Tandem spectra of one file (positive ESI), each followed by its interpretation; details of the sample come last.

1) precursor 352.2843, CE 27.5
{55.054, 5} <C4H7+>|{57.070, 58} <C4H9+>|{67.054, 6} <C5H7+>|{71.085, 51} <C5H11+>|{72.081, 17} <C4H10N+>|{81.070, 18} <C6H9+>|{83.085, 5} <C6H11+>|{85.101, 28} <C6H13+>|{89.059, 100}|{95.085, 11} <C7H11+>|{107.070, 5} <C4H11O3+>|{133.086, 25}|{165.127, 18} <C11H17O+ (loss of C10H21NO2)>|{195.123, 24}|{289.215, 6} <C19H29O2+ (loss of C2H9NO)>|{334.275, 22}|{334.309, 5}|{335.279, 38}
Result: Composition C21H38NO3+; not identified further.

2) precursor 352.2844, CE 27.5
{55.055, 12} <C4H7+>|{67.054, 39} <C5H7+>|{69.070, 10} <C5H9+>|{72.044, 26}|{79.054, 8} <C6H7+>|{81.070, 40} <C6H9+>|{83.085, 3} <C6H11+>|{90.055, 100} <C3H8NO2+>|{91.054, 8} <C7H7+>|{93.070, 13} <C7H9+>|{95.085, 27} <C7H11+>|{105.070, 3} <C8H9+>|{107.085, 6} <C8H11+>|{109.101, 6} <C8H13+>|{121.101, 5} <C9H13+>|{334.271, 10}|{352.283, 5} <C21H38NO3+ (precursor)>
Result: Lipid FA 18:2 amide of alanine (C21H37NO3, [M+H]+), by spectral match. (N-acyl amide).

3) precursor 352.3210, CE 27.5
{55.055, 13} <C4H7+>|{57.070, 3}|{67.054, 6} <C5H7+>|{69.070, 15} <C5H9+>|{70.029, 7} <C3H4NO+>|{70.065, 9} <C4H8N+>|{79.054, 4}|{81.070, 5} <C6H9+>|{83.085, 8} <C6H11+>|{88.076, 100} <C4H10NO+>|{93.070, 4}|{95.085, 5} <C7H11+>|{97.101, 4}|{114.055, 7} <C5H8NO2+>|{352.320, 53} <C22H42NO2+ (precursor)>
Result: Likely formula C22H41NO2 ([M+H]+, ion C22H42NO2+).
Structure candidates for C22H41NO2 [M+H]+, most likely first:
1-morpholin-4-yloctadec-9-en-1-one, CCCCCCCCC=CCCCCCCCC(=O)N1CCOCC1, p=0.45
other, p=0.55

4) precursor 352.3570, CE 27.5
{57.070, 6} <C4H9+>|{69.070, 3} <C5H9+>|{84.081, 2} <C5H10N+>|{86.096, 48} <C5H12N+>|{89.059, 1}|{352.357, 100} <C23H46NO+ (precursor)>
Result: Likely formula C23H45NO ([M+H]+, ion C23H46NO+). Class: Piperidines.
Structure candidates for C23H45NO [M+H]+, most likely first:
1-piperidin-1-yloctadecan-1-one, CCCCCCCCCCCCCCCCCC(=O)N1CCCCC1 (in silico), p=0.13
other, p=0.87

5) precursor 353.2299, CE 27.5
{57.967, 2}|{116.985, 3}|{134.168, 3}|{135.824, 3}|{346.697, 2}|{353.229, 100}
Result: No annotation.

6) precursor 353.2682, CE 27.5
{55.055, 38} <C4H7+>|{67.054, 25} <C5H7+>|{69.070, 30} <C5H9+>|{71.085, 31} <C5H11+>|{79.054, 26} <C6H7+>|{81.070, 47} <C6H9+>|{93.070, 46} <C7H9+>|{95.049, 21} <C6H7O+>|{95.085, 41} <C7H11+>|{97.065, 10} <C6H9O+>|{105.070, 16} <C8H9+>|{107.085, 38} <C8H11+>|{109.065, 48} <C7H9O+>|{109.101, 18} <C8H13+>|{119.086, 17} <C9H11+>|{165.127, 56} <C11H17O+ (loss of C10H20O3)>|{291.231, 94} <C19H31O2+ (loss of C2H6O2)>|{353.268, 100} <C21H37O4+ (precursor)>
Result: Likely formula C21H36O4 ([M+H]+, ion C21H37O4+). Class: Fatty Acyls.
Structure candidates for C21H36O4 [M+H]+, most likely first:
CCCCCc1cc(C)c(CCCCCCCCC(=O)OCCO)o1 (in silico), p=0.10
CCCCc1oc(CCCCCCCCC(=O)OCCO)c(C)c1C (in silico), p=0.03
other, p=0.87

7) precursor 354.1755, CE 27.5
{55.055, 7} <C4H7+>|{57.034, 10} <C3H5O+>|{69.070, 40} <C5H9+>|{70.065, 24}|{71.049, 12} <C4H7O+>|{83.085, 8} <C6H11+>|{84.044, 15}|{85.028, 14} <C4H5O2+>|{86.096, 7}|{95.085, 5} <C7H11+>|{96.080, 6}|{97.065, 11} <C6H9O+>|{110.071, 7}|{115.075, 100} <C6H11O2+>|{120.081, 8}|{142.086, 5}|{170.081, 6} <C8H12NO3+ (loss of C6H16O6)>|{175.096, 28} <C8H15O4+ (loss of C6H13NO5)>
Result: Composition C14H28NO9+; not identified further.

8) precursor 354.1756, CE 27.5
{53.039, 6} <C4H5+>|{55.018, 7} <C3H3O+>|{57.034, 9} <C3H5O+>|{61.028, 7} <C2H5O2+>|{69.033, 48} <C4H5O+>|{69.070, 8} <C5H9+>|{73.028, 8} <C3H5O2+>|{81.033, 29} <C5H5O+>|{85.028, 100} <C4H5O2+>|{87.008, 54} <C3H3O3+>|{97.028, 29} <C5H5O2+>|{99.044, 13} <C5H7O2+>|{105.018, 40} <C3H5O4+>|{109.028, 23} <C6H5O2+>|{127.039, 47} <C6H7O3+>|{145.049, 17} <C6H9O4+>|{159.029, 10} <C6H7O5+ (loss of C8H21NO4)>|{231.049, 9}
Result: Likely formula C14H24O9 ([M+NH4]+, ion C14H28NO9+). Class: Fatty Acyls.
Structure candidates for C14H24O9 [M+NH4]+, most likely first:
CC(C)CCOC1OC(COC(=O)CC(=O)O)C(O)C(O)C1O (in silico), p=0.07
CCCCCOC1OC(COC(=O)CC(=O)O)C(O)C(O)C1O (in silico), p=0.05
other, p=0.88

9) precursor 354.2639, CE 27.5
{55.055, 7} <C4H7+>|{62.060, 100} <C2H8NO+>|{67.054, 15} <C5H7+>|{79.054, 17} <C6H7+>|{81.070, 20} <C6H9+>|{91.054, 15} <C7H7+>|{93.070, 21} <C7H9+>|{95.085, 15} <C7H11+>|{105.070, 14} <C8H9+>|{107.085, 11} <C8H11+>|{117.069, 7} <C9H9+>|{119.085, 12} <C9H11+>|{121.101, 8} <C9H13+>|{131.085, 12} <C10H11+>|{145.101, 9} <C11H13+>|{159.117, 7} <C12H15+ (loss of C8H21NO4)>|{266.211, 11} <C16H28NO2+ (loss of C4H8O2)>|{318.242, 12} <C20H32NO2+ (loss of 2 H2O)>
Result: Composition C20H36NO4+; not identified further.

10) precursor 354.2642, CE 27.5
{55.055, 20} <C4H7+>|{62.060, 100} <C2H8NO+>|{67.054, 14} <C5H7+>|{79.054, 23} <C6H7+>|{81.070, 19} <C6H9+>|{83.085, 11} <C6H11+>|{91.054, 20} <C7H7+>|{93.070, 23} <C7H9+>|{95.085, 15} <C7H11+>|{100.112, 46} <C6H14N+>|{105.070, 24} <C8H9+>|{107.085, 12} <C8H11+>|{117.070, 11} <C9H9+>|{119.085, 13} <C9H11+>|{131.085, 13} <C10H11+>|{145.101, 15} <C11H13+>|{182.153, 14} <C11H20NO+ (loss of C9H16O3)>|{318.243, 16} <C20H32NO2+ (loss of 2 H2O)>
Result: Composition C20H36NO4+; not identified further.

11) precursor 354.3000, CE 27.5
{55.054, 6} <C4H7+>|{67.054, 8} <C5H7+>|{69.070, 6} <C5H9+>|{71.085, 22} <C5H11+>|{72.044, 20} <C3H6NO+>|{81.070, 11} <C6H9+>|{85.028, 5} <C4H5O2+>|{93.070, 8} <C7H9+>|{95.085, 13} <C7H11+>|{99.080, 12} <C6H11O+>|{105.070, 4} <C8H9+>|{107.085, 7} <C8H11+>|{109.065, 5} <C7H9O+>|{109.101, 4} <C8H13+>|{165.127, 10} <C11H17O+ (loss of C10H23NO2)>|{238.216, 11} <C15H28NO+ (loss of C6H12O2)>|{291.230, 12}|{336.289, 100} <C21H38NO2+ (loss of H2O)>
Result: Likely formula C21H39NO3 ([M+H]+, ion C21H40NO3+). Class: Fatty Acyls.

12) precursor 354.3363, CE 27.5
{55.055, 79} <C4H7+>|{57.070, 41} <C4H9+>|{67.054, 61} <C5H7+>|{69.070, 100} <C5H9+>|{71.086, 26} <C5H11+>|{79.054, 15} <C6H7+>|{81.070, 84} <C6H9+>|{83.085, 61} <C6H11+>|{91.054, 13} <C7H7+>|{93.070, 22} <C7H9+>|{95.085, 85} <C7H11+>|{97.065, 12} <C6H9O+>|{97.101, 41} <C7H13+>|{107.085, 16} <C8H11+>|{109.101, 35} <C8H13+>|{121.101, 17} <C9H13+>|{319.298, 30} <C22H39O+ (loss of H2O + NH3)>|{336.325, 14} <C22H42NO+ (loss of H2O)>
Result: Likely formula C22H40O2 ([M+NH4]+, ion C22H44NO2+).

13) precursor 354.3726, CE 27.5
{55.054, 1} <C4H7+>|{57.070, 12} <C4H9+>|{69.070, 3} <C5H9+>|{71.085, 9} <C5H11+>|{74.060, 4} <C3H8NO+>|{88.076, 13} <C4H10NO+>|{102.091, 7} <C5H12NO+>|{116.107, 2} <C6H14NO+>|{158.153, 1} <C9H20NO+ (loss of C14H28)>|{284.294, 40} <C18H38NO+ (loss of C5H10)>|{354.372, 100} <C23H48NO+ (precursor)>
Result: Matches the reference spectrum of amylamine-C18:0. Formula C23H47NO, ion [M+H]+, structure CCCCCCCCCCCCCCCCCC(=O)NCCCCC. Branching and double-bond position are not determined by this spectrum.

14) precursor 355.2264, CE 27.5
{57.070, 11} <C4H9+>|{91.054, 9} <C7H7+>|{105.070, 7} <C8H9+>|{119.049, 5} <C8H7O+>|{119.085, 20} <C9H11+>|{121.065, 27} <C8H9O+>|{133.101, 7} <C10H13+>|{135.043, 5} <C8H7O2+>|{135.080, 8} <C9H11O+>|{137.096, 22} <C9H13O+>|{149.132, 6} <C11H17+>|{161.096, 7} <C11H13O+ (loss of C12H18O2)>|{165.054, 7} <C9H9O3+ (loss of C14H22)>|{175.075, 38} <C11H11O2+ (loss of C12H20O)>|{177.127, 83} <C12H17O+ (loss of C11H14O2)>|{191.106, 100} <C12H15O2+ (loss of C11H16O)>|{299.163, 13} <C19H23O3+ (loss of C4H8)>|{355.226, 17} <C23H31O3+ (precursor)>
Result: Composition C23H31O3+; not identified further. Class: Benzene and substituted derivatives.

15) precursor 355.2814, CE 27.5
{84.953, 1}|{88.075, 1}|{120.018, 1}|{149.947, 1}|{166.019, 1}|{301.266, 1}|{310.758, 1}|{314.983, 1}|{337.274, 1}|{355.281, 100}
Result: No annotation.

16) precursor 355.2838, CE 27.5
{55.055, 24}|{67.054, 94}|{69.070, 32}|{79.054, 24} <C6H7+>|{81.070, 100} <C6H9+>|{83.085, 14} <C6H11+>|{91.054, 19} <C7H7+>|{93.070, 23} <C7H9+>|{95.085, 73} <C7H11+>|{107.085, 18} <C8H11+>|{109.101, 32} <C8H13+>|{119.085, 13} <C9H11+>|{121.101, 15} <C9H13+>|{123.116, 12} <C9H15+>|{245.226, 24} <C18H29+ (loss of C3H10O4)>|{263.236, 21} <C18H31O+ (loss of C3H8O3)>|{337.273, 16} <C21H37O3+ (loss of H2O)>|{355.281, 39} <C21H39O4+ (precursor)>
Result: [M+H]+ of C21H38O4. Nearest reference: MG 18:2; the fit is partial. Belongs to monoacylglycerol.

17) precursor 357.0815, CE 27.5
{91.054, 24} <C7H7+>|{119.049, 53} <C8H7O+>|{147.044, 100} <C9H7O2+>
Result: Composition C15H17O10+; not identified further.

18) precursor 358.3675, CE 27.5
{57.070, 10} <C4H9+>|{58.065, 1}|{70.065, 17}|{71.085, 4} <C5H11+>|{85.101, 2} <C6H13+>|{88.076, 23}|{102.091, 6}|{106.086, 11}|{340.357, 7} <C22H46NO+ (loss of H2O)>|{358.367, 100} <C22H48NO2+ (precursor)>
Result: Composition C22H48NO2+; not identified further.

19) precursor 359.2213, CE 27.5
{85.028, 3}|{117.070, 8} <C9H9+>|{145.064, 7} <C10H9O+>|{157.064, 4}|{159.117, 5} <C12H15+>|{171.080, 6} <C12H11O+ (loss of C10H20O3)>|{187.111, 100} <C13H15O+ (loss of C9H16O3)>|{199.112, 6} <C14H15O+ (loss of C8H16O3)>|{213.127, 5} <C15H17O+ (loss of C7H14O3)>|{269.189, 5} <C19H25O+ (loss of C3H6O3)>|{359.219, 5} <C22H31O4+ (precursor)>
Result: Composition C22H31O4+; not identified further. Class: Prenol lipids.

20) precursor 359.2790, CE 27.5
{55.055, 16} <C4H7+>|{67.054, 42} <C5H7+>|{69.070, 37} <C5H9+>|{79.054, 15} <C6H7+>|{81.070, 100} <C6H9+>|{83.085, 14} <C6H11+>|{93.070, 38} <C7H9+>|{95.085, 79} <C7H11+>|{105.070, 14} <C8H9+>|{107.085, 46} <C8H11+>|{109.101, 86} <C8H13+>|{119.085, 18} <C9H11+>|{121.101, 29} <C9H13+>|{123.117, 26} <C9H15+>|{127.111, 16} <C8H15O+>|{135.117, 22} <C10H15+>|{149.132, 22} <C11H17+>|{305.247, 44} <C20H33O2+ (loss of 3 H2O)>
Result: Likely formula C20H38O5 ([M+H]+, ion C20H39O5+).

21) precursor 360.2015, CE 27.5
{69.033, 5} <C4H5O+>|{70.065, 20}|{79.054, 5} <C6H7+>|{81.070, 10} <C6H9+>|{85.028, 10} <C4H5O2+>|{86.096, 11}|{91.054, 4} <C7H7+>|{93.070, 15} <C7H9+>|{105.070, 5} <C8H9+>|{107.085, 6} <C8H11+>|{109.065, 5} <C7H9O+>|{119.085, 9} <C9H11+>|{120.081, 8}|{121.101, 20} <C9H13+>|{127.039, 5} <C6H7O3+>|{127.075, 5} <C7H11O2+>|{145.101, 30} <C11H13+>|{163.111, 100} <C11H15O+ (loss of C6H15NO6)>
Result: Composition C17H30NO7+; not identified further.

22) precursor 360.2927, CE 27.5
{57.070, 18} <C4H9+>|{58.065, 6} <C3H8N+>|{67.054, 3}|{69.034, 6} <C4H5O+>|{71.085, 13} <C5H11+>|{77.005, 5} <C2H5OS+>|{81.070, 5} <C6H9+>|{85.028, 13} <C4H5O2+>|{85.101, 8} <C6H13+>|{95.085, 5} <C7H11+>|{97.028, 4}|{105.037, 74} <C4H9OS+>|{122.063, 16} <C4H12NOS+>|{127.039, 8}|{145.049, 4}|{296.294, 100} <C19H38NO+ (loss of CH4OS)>|{297.298, 6}|{360.291, 13} <C20H42NO2S+ (precursor)>
Result: Likely formula C20H41NO2S ([M+H]+, ion C20H42NO2S+).
Structure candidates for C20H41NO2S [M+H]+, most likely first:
CCCCCCCCCCCCCCCC(=O)NCCCS(C)=O (in silico), p=0.14
other, p=0.86

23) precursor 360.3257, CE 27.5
{57.070, 9} <C4H9+>|{71.085, 5} <C5H11+>|{79.054, 4} <C6H7+>|{105.070, 100} <C8H9+>|{122.096, 14} <C8H12N+>|{360.326, 26} <C24H42NO+ (precursor)>
Result: Likely formula C24H41NO ([M+H]+, ion C24H42NO+). Class: Fatty Acyls.
Structure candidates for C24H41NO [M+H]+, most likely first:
C16 0 N-Acyl 2-phenylethylamine, CCCCCCCCCCCCCCCC(=O)NCCc1ccccc1, p=0.30
other, p=0.70

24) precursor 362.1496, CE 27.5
{118.065, 5} <C8H8N+ (piece *c1c[nH]c2ccccc12)>|{130.065, 100} <C9H8N+ indolylmethyl (quinolinium)>|{132.081, 4} <C9H10N+ (piece *Cc1c[nH]c2ccccc12)>|{144.081, 4} <C10H10N+>|{146.060, 18} <C9H8NO+>|{157.076, 5} <C10H9N2+>|{159.091, 7} <C10H11N2+ tryptophan immonium>|{170.060, 4} <C11H8NO+ (loss of C10H12N2O2)>|{185.071, 7} <C11H9N2O+ (loss of C10H11NO2)>|{188.070, 22} <C11H10NO2+ (piece *C(Cc1c[nH]c2ccccc12)C(=O)O)>|{205.097, 5}
Result: Level 2: Indole-3-acetyl-L-tryptophan | C21H19N3O3 | [M+H]+ | O=C(O)C(Cc1c[nH]c2ccccc12)N=C(O)Cc1c[nH]c2ccccc12. Class: Carboxylic acids and derivatives.

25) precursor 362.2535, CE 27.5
{55.055, 54} <C4H7+>|{57.034, 34} <C3H5O+>|{67.054, 89} <C5H7+>|{69.070, 100} <C5H9+>|{79.054, 60} <C6H7+>|{81.033, 26} <C5H5O+>|{81.070, 54} <C6H9+>|{83.049, 71} <C5H7O+>|{91.054, 43} <C7H7+>|{93.070, 57} <C7H9+>|{95.049, 25} <C6H7O+>|{95.085, 37} <C7H11+>|{97.065, 31} <C6H9O+>|{97.101, 27} <C7H13+>|{105.070, 25} <C8H9+>|{107.085, 34} <C8H11+>|{109.101, 37} <C8H13+>|{291.195, 38} <C18H27O3+ (loss of H9NO3)>
Result: Likely formula C18H32O6 ([M+NH4]+, ion C18H36NO6+).
Structure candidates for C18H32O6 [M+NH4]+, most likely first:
delta14-9-PhytoF, CCC(O)C=CC(O)C1CC(O)C(CCCCCCCC(=O)O)O1, p=0.05
delta10-13-PhytoF, CCC1OC(C(O)C=CC(O)CCCCCCCC(=O)O)CC1O, p=0.04
delta14-10-PhytoF, CCC(O)C=CC1OC(C(O)CCCCCCCC(=O)O)CC1O, p=0.04
FA 18:2+4O, CCC(O)C1CC(O)C(C=CC(O)CCCCCCCC(=O)O)O1, p=0.03
other, p=0.84

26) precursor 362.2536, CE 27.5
{55.055, 54} <C4H7+>|{57.034, 60} <C3H5O+>|{67.054, 93} <C5H7+>|{69.070, 83} <C5H9+>|{71.049, 51} <C4H7O+>|{79.054, 81} <C6H7+>|{81.070, 100} <C6H9+>|{83.049, 45} <C5H7O+>|{91.054, 46} <C7H7+>|{93.070, 88} <C7H9+>|{95.049, 32} <C6H7O+>|{95.085, 44} <C7H11+>|{97.065, 55} <C6H9O+>|{105.070, 46} <C8H9+>|{107.085, 52} <C8H11+>|{119.085, 38} <C9H11+>|{291.195, 76} <C18H27O3+ (loss of H9NO3)>|{309.205, 39} <C18H29O4+ (loss of 2 H2O + NH3)>
Result: Likely formula C18H32O6 ([M+NH4]+, ion C18H36NO6+).
Structure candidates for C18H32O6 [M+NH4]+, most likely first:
delta14-9-PhytoF, CCC(O)C=CC(O)C1CC(O)C(CCCCCCCC(=O)O)O1, p=0.05
delta10-13-PhytoF, CCC1OC(C(O)C=CC(O)CCCCCCCC(=O)O)CC1O, p=0.04
delta14-10-PhytoF, CCC(O)C=CC1OC(C(O)CCCCCCCC(=O)O)CC1O, p=0.04
FA 18:2+4O, CCC(O)C1CC(O)C(C=CC(O)CCCCCCCC(=O)O)O1, p=0.03
other, p=0.84

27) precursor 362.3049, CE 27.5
{55.054, 8} <C4H7+>|{57.070, 65} <C4H9+>|{67.054, 12} <C5H7+>|{69.070, 19} <C5H9+>|{71.085, 8} <C5H11+>|{74.096, 58} <C4H12N+>|{81.070, 13} <C6H9+>|{91.054, 12} <C7H7+>|{93.070, 11} <C7H9+>|{95.049, 13} <C6H7O+>|{95.085, 10} <C7H11+>|{107.085, 9} <C8H11+>|{109.065, 29} <C7H9O+>|{109.101, 8} <C8H13+>|{165.127, 100} <C11H17O+ (loss of C12H23NO)>|{264.233, 8}|{289.215, 7} <C19H29O2+ (loss of C4H11N)>|{362.305, 35} <C23H40NO2+ (precursor)>
Result: Composition C23H40NO2+; not identified further.

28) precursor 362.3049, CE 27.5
{55.054, 5} <C4H7+>|{70.065, 5} <C4H8N+>|{71.086, 5} <C5H11+>|{72.081, 100} <C4H10N+>|{98.060, 12} <C5H8NO+>|{264.231, 7} <C17H30NO+ (loss of C6H10O)>|{362.305, 35} <C23H40NO2+ (precursor)>
Result: Composition C23H40NO2+; not identified further. Class: Pyrrolidines.

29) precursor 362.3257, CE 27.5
{56.050, 11} <C3H6N+>|{57.070, 17} <C4H9+>|{58.065, 10} <C3H8N+>|{67.054, 3} <C5H7+>|{70.065, 3}|{71.086, 4} <C5H11+>|{72.081, 4} <C4H10N+>|{74.060, 9} <C3H8NO+>|{81.070, 4} <C6H9+>|{86.060, 9} <C4H8NO+>|{88.076, 80} <C4H10NO+>|{95.085, 3}|{104.070, 9} <C4H10NO2+>|{132.102, 20} <C6H14NO2+>|{270.279, 52} <C17H36NO+ (loss of C3H8O3)>|{314.305, 18} <C19H40NO2+ (loss of CH4O2)>|{362.326, 100} <C20H44NO4+ (precursor)>
Result: Composition C20H44NO4+; not identified further. Class: Organonitrogen compounds.
Structure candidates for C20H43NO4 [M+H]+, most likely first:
3-[2,3-dihydroxypropyl(tetradecyl)amino]propane-1,2-diol, CCCCCCCCCCCCCCN(CC(O)CO)CC(O)CO, p=0.23
other, p=0.77

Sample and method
Organism listed for the study: Glycine max
Mass spectrometer: Q Exactive
Dataset: Reference metabolome of Glycine max, several tissues, redundant spectra removed
